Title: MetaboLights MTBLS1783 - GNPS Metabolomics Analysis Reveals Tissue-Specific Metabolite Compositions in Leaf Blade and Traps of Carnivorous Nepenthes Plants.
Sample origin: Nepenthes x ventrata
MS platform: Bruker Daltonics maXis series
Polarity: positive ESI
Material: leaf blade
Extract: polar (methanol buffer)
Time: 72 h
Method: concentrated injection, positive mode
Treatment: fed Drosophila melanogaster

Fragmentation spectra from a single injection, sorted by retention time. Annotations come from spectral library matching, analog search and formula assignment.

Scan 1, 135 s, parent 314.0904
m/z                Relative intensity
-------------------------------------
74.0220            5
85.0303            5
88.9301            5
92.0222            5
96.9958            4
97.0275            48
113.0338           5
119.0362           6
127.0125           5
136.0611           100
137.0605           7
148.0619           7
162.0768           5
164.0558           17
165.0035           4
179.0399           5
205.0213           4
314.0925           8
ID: C11H15N5O4S, [M+H]+: 5'-Deoxy-5'-(methylsulfinyl)adenosine or an isomer (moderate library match). CS(=O)CC1OC(n2cnc3c(N)ncnc32)C(O)C1O. (5'-deoxyribonucleosides).
Annotated peaks: 314.0925 = precursor; 164.0558 = C6H6N5O+ (C5H10O3S lost); 162.0768 = C7H8N5+ (C4H8O4S lost); 148.0619 = C6H6N5+ (C5H10O4S lost); 97.0275 = C5H5O2+

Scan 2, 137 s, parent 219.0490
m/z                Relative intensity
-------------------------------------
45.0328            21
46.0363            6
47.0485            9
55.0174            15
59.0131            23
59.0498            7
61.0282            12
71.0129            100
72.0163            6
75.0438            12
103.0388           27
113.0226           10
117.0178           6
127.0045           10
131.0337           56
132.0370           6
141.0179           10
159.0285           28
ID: Ion C8H11O7+, likely [M+H]+ of C8H10O7; structure open.
Chance of each structure for C8H10O7 [M+H]+: dimethyl (2S,3S)-3-hydroxy-5-oxooxolane-2,3-dicarboxylate, COC(=O)C1OC(=O)CC1(O)C(=O)OC (in silico) (7%); COC(=O)C(O)C1OC(=O)C(OC)=C1O (in silico) (3%); something else (90%)
Annotated peaks: 159.0285 = C6H7O5+ (C2H4O2 lost); 141.0179 = C6H5O4+ (C2H6O3 lost); 131.0337 = C5H7O4+ (C3H4O3 lost); 117.0178 = C4H5O4+ (C4H6O3 lost); 113.0226 = C5H5O3+ (C3H6O4 lost); 103.0388 = C4H7O3+ (C4H4O4 lost); 75.0438 = C3H7O2+ (C5H4O5 lost); 71.0129 = C3H3O2+ (C5H8O5 lost); 61.0282 = C2H5O2+ (C6H6O5 lost); 59.0498 = C3H7O+ (C5H4O6 lost); 59.0131 = C2H3O2+ (C6H8O5 lost); 55.0174 = C3H3O+ (C5H8O6 lost); 47.0485 = C2H7O+ (C6H4O6 lost); 45.0328 = C2H5O+ (C6H6O6 lost)

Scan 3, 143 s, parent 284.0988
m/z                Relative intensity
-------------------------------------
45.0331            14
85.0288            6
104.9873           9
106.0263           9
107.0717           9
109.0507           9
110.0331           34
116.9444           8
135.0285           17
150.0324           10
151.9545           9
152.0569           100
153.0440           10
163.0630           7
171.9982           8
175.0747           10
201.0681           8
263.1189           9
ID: Ion C10H14N5O5+, likely [M+H]+ of C10H13N5O5; structure open.
Chance of each structure for C10H13N5O5 [M+H]+: Guanosine, Nc1nc2c(ncn2C2OC(CO)C(O)C2O)c(=O)[nH]1 (39%); Nc1nc2c(ncn2COC(CO)COC=O)c(=O)[nH]1 (11%); Crotonoside, Nc1nc(O)nc2c1ncn2C1OC(CO)C(O)C1O (4%); something else (46%)
Annotated peaks: 171.9982 = C4H2N3O5+ (C6H12N2 lost); 152.0569 = C5H6N5O+ (C5H8O4 lost); 135.0285 = C4H7O5+ (C6H7N5 lost); 109.0507 = C4H5N4+ (C6H9NO5 lost); 85.0288 = C4H5O2+ (C6H9N5O3 lost); 45.0331 = C2H5O+

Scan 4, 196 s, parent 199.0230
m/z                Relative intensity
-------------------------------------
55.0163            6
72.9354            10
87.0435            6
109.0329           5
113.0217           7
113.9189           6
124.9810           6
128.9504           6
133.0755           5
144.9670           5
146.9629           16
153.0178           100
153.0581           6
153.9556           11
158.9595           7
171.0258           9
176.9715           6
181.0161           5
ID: Ion formula C8H7O6+; adduct and structure open.
Annotated peaks: 153.0178 = C7H5O4+ (CH2O2 lost)

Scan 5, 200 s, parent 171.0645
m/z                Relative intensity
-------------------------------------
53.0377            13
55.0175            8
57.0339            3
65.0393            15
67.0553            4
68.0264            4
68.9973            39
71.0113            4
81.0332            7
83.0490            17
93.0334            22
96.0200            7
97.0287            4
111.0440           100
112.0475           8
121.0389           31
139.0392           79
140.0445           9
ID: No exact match. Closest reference: 2,6-Dimethoxy-4-methylphenol, COc1cc(C)cc(OC)c1O ([M+H]+ 169.0859), shifted by +1.9793 (+O -CH2). Ion C8H11O4+, neutral C8H10O4. The link is tentative.
Annotated peaks: 139.0392 = C7H7O3+ (CH4O lost); 111.0440 = C6H7O2+ (C2H4O2 lost); 97.0287 = C5H5O2+ (C3H6O2 lost); 93.0334 = C6H5O+ (C2H6O3 lost); 83.0490 = C5H7O+ (C3H4O3 lost); 81.0332 = C5H5O+ (C3H6O3 lost); 65.0393 = C5H5+ (C3H6O4 lost); 55.0175 = C3H3O+ (C5H8O3 lost); 53.0377 = C4H5+ (C4H6O4 lost)

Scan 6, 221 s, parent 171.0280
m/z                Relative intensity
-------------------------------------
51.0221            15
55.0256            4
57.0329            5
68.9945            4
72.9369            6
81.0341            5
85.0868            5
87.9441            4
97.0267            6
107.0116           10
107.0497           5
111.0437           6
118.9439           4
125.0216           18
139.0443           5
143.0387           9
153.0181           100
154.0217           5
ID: Ion C7H7O5+, likely [M+H]+ of C7H6O5; structure open. Class: Benzene and substituted derivatives.
Annotated peaks: 153.0181 = C7H5O4+ (H2O lost); 81.0341 = C5H5O+ (C2H2O4 lost); 57.0329 = C3H5O+ (C4H2O4 lost); 51.0221 = C4H3+ (C3H4O5 lost)

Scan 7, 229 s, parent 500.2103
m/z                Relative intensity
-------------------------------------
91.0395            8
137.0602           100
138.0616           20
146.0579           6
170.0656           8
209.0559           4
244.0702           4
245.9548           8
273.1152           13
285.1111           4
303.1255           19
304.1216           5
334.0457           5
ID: Ion C23H34NO11+, likely [M+NH4]+ of C23H30O11; structure open.
Chance of each structure for C23H30O11 [M+NH4]+: Hovetrichoside A, COc1cc(C(CO)C(OC2OC(CO)C(O)C(O)C2O)c2ccc(O)c(OC)c2)ccc1O (12%); COc1cc(C(CO)C(O)c2ccc(OC3OC(CO)C(O)C(O)C3O)c(OC)c2)ccc1O (11%); something else (77%)
Annotated peaks: 304.1216 = C9H22NO10+ (C14H12O lost); 303.1255 = C20H17NO2+•; 273.1152 = C19H15NO+•; 170.0656 = C4H12NO6+; 137.0602 = C8H9O2+; 91.0395 = C3H7O3+

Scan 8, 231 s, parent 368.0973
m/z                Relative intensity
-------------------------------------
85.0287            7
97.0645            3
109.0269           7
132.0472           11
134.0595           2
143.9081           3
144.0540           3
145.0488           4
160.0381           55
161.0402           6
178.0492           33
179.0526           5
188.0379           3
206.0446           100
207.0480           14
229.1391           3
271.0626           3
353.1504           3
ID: Ion C16H18NO9+, likely [M+H]+ of C16H17NO9; structure open.
Chance of each structure for C16H17NO9 [M+H]+: Xanthurenate-8-O-glucoside, O=C(O)c1cc(O)c2cccc(OC3OC(CO)C(O)C(O)C3O)c2n1 (16%); something else (84%)
Annotated peaks: 206.0446 = C10H8NO4+ (C6H10O5 lost); 178.0492 = C9H8NO3+ (C7H10O6 lost); 160.0381 = C9H6NO2+; 145.0488 = C6H9O4+; 85.0287 = C4H5O2+
